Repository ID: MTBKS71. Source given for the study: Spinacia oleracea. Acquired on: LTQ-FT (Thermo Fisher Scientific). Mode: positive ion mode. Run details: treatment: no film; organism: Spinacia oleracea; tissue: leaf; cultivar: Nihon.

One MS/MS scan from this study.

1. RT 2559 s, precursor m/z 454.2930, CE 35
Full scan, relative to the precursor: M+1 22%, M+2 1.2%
intense (over 30%) | 313.2731 [C19H37O3+] 436.0348
faint (up to 10%) | 393.2327
-> Ion formula C21H45NO7P+; adduct and structure open. Class: Glycerophospholipids.
